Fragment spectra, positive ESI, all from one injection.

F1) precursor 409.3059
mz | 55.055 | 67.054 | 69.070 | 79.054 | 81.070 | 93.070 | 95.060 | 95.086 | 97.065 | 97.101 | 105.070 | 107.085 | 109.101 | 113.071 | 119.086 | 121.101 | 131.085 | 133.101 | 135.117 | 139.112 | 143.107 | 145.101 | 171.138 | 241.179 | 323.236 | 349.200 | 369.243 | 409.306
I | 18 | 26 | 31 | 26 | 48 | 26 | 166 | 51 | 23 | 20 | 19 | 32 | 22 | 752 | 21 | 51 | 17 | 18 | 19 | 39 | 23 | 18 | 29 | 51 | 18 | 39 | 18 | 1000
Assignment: Formula C23H40N2O4 ([M+H]+), rings plus double bonds: 5. No structure assigned. Retention 5.0 min.
Peaks: 409.306: precursor; 241.179: C14H25O3+; 139.112: C9H15O+; 121.101: C9H13+; 113.071: C5H9N2O+; 107.085: C8H11+; 95.086: C7H11+; 95.060: C5H7N2+; 81.070: C6H9+; 69.070: C5H9+

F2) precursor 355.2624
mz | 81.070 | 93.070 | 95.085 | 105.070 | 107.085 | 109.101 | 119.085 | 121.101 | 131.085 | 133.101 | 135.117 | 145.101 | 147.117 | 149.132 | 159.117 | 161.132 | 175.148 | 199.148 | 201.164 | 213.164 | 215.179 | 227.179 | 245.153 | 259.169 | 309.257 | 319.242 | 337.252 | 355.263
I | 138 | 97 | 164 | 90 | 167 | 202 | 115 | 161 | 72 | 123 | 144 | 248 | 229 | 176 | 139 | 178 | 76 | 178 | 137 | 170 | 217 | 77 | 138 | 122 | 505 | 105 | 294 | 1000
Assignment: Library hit: 12-Ketolithocholic acid; C24H38O4; [M+H-2H2O]+; C12CCC3CC(O)CCC3(C)C1CC(=O)C1(C)C(C(C)CCC(=O)O)CCC21. Retention 5.2 min.
Peaks: 355.263: precursor; 337.252: C24H33O+ (H2O lost); 319.242: C24H31+ (2 H2O lost); 309.257: C23H33+ (CH2O2 lost); 259.169: C17H23O2+ (C7H12 lost); 245.153: C16H21O2+; 227.179: C17H23+; 215.179: C16H23+; 213.164: C16H21+; 201.164: C15H21+; 199.148: C15H19+; 175.148: C13H19+; 161.132: C12H17+; 159.117: C12H15+; 149.132: C11H17+; 147.117: C11H15+; 145.101: C11H13+; 135.117: C10H15+; 131.085: C10H11+; 121.101: C9H13+; 119.085: C9H11+; 109.101: C8H13+; 107.085: C8H11+; 105.070: C8H9+; 95.085: C7H11+

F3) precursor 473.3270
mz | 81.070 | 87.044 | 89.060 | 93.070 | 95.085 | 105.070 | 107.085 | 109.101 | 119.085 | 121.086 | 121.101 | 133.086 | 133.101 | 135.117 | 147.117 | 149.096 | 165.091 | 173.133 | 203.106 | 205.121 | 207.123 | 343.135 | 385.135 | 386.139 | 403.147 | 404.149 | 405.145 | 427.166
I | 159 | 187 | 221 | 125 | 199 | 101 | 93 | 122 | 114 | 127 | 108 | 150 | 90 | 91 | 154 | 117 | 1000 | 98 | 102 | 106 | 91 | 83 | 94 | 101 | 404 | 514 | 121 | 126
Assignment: C29H45O5+; most likely C29H44O5 as [M+H]+. No structure assigned. Retention 5.1 min.
Peaks: 207.123: C9H19O5+; 205.121: C13H17O2+; 203.106: C13H15O2+; 173.133: C13H17+; 165.091: C10H13O2+; 149.096: C10H13O+; 147.117: C11H15+; 135.117: C10H15+; 121.101: C9H13+; 121.086: C5H13O3+; 119.085: C9H11+; 109.101: C8H13+; 107.085: C8H11+; 105.070: C8H9+; 95.085: C7H11+; 93.070: C7H9+; 87.044: C4H7O2+; 81.070: C6H9+

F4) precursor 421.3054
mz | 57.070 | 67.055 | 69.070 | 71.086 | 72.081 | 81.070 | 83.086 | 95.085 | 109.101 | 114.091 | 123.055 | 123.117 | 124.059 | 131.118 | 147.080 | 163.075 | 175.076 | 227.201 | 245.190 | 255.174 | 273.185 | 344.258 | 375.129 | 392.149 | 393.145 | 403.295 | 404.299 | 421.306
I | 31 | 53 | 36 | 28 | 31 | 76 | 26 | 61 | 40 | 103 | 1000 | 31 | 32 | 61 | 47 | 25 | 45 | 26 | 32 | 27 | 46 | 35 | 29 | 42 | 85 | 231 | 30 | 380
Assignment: Tentative composition C24H41N2O4+. Retention 5.2 min.
Peaks: 421.306: precursor; 403.295: C24H39N2O3+ (H2O lost); 273.185: C18H25O2+; 175.076: C11H11O2+; 147.080: C10H11O+; 131.118: C6H15N2O+; 123.055: C6H7N2O+; 114.091: C6H12NO+; 109.101: C8H13+; 95.085: C7H11+; 81.070: C6H9+; 67.055: C5H7+

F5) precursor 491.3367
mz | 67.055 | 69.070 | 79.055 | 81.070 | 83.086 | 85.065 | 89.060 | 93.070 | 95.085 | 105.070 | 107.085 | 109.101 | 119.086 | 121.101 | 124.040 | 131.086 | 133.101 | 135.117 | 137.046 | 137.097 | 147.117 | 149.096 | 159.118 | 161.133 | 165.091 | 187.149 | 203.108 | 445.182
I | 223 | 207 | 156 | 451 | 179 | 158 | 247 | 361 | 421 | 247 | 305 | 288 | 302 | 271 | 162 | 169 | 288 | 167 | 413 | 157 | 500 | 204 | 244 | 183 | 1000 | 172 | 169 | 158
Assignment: Composition C29H47O6+; not identified further. This ion alone may not settle the call. Retention 5.1 min.
Peaks: 203.108: C13H15O2+; 187.149: C14H19+; 165.091: C10H13O2+; 161.133: C12H17+; 159.118: C12H15+; 149.096: C10H13O+; 147.117: C11H15+; 137.097: C9H13O+; 135.117: C10H15+; 131.086: C10H11+; 121.101: C9H13+; 119.086: C9H11+; 109.101: C8H13+; 107.085: C8H11+; 105.070: C8H9+; 95.085: C7H11+; 93.070: C7H9+; 85.065: C5H9O+; 83.086: C6H11+; 81.070: C6H9+; 79.055: C6H7+; 69.070: C5H9+; 67.055: C5H7+

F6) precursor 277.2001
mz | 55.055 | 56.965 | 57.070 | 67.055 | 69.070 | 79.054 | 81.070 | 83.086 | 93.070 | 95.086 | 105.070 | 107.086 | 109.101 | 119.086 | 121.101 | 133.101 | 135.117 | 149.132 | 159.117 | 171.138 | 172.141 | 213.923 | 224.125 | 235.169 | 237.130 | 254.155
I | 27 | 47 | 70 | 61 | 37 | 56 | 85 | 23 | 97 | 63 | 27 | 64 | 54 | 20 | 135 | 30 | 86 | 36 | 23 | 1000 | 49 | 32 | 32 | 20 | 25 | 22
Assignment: C14H29O5+; most likely C14H28O5 as [M+H]+. No structure assigned. Likely class: Fatty Acyls. Retention 5.0 min.
Peaks: 171.138: C10H19O2+; 135.117: C10H15+; 121.101: C9H13+; 109.101: C8H13+; 107.086: C8H11+; 95.086: C7H11+; 93.070: C7H9+; 81.070: C6H9+; 79.054: C6H7+; 67.055: C5H7+; 57.070: C4H9+

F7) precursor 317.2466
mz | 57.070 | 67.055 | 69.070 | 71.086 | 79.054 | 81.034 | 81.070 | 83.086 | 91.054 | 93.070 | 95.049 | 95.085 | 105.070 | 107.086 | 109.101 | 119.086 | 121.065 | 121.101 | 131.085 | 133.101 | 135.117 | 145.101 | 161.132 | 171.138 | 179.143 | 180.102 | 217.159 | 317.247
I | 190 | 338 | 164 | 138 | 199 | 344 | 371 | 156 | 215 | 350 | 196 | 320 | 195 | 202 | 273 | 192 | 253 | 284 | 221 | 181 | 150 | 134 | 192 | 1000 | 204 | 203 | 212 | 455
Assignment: Composition C21H33O2+; not identified further. Retention 5.1 min.
Peaks: 317.247: precursor; 217.159: C15H21O+; 179.143: C12H19O+; 171.138: C10H19O2+; 161.132: C12H17+; 145.101: C11H13+; 135.117: C10H15+; 131.085: C10H11+; 121.101: C9H13+; 121.065: C8H9O+; 119.086: C9H11+; 109.101: C8H13+; 107.086: C8H11+; 105.070: C8H9+; 95.085: C7H11+; 95.049: C6H7O+; 93.070: C7H9+; 91.054: C7H7+; 83.086: C6H11+; 81.070: C6H9+; 81.034: C5H5O+; 79.054: C6H7+; 71.086: C5H11+; 69.070: C5H9+; 67.055: C5H7+; 57.070: C4H9+

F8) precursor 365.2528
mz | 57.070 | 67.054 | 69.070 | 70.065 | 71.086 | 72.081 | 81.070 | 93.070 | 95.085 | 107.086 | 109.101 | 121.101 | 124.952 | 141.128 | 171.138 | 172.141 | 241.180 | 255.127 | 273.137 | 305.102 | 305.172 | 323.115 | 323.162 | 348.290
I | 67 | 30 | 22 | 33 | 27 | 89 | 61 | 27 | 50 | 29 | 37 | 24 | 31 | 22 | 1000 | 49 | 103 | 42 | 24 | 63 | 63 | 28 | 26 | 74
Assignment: C18H37O7+; most likely C18H36O7 as [M+H]+. No structure assigned. Retention 5.1 min.
Peaks: 171.138: C10H19O2+; 95.085: C7H11+; 81.070: C6H9+; 57.070: C4H9+
Chance of each structure for C18H36O7 [M+H]+: CCCCCCCC(=O)OCCOCCOCCOCCOCCO 0.18; CCCCC(CC)C(=O)OCCOCCOCCOCCOCCO 0.16; other 0.66

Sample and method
Organism or sample type: Homo sapiens
Instrument: Q Exactive
Study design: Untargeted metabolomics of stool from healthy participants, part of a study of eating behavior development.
Method: C18 RP-UHPLC, Q Exactive, positive mode
Clinical group: healthy
Extract: ethanol-water (9:1)
Material: stool
Project: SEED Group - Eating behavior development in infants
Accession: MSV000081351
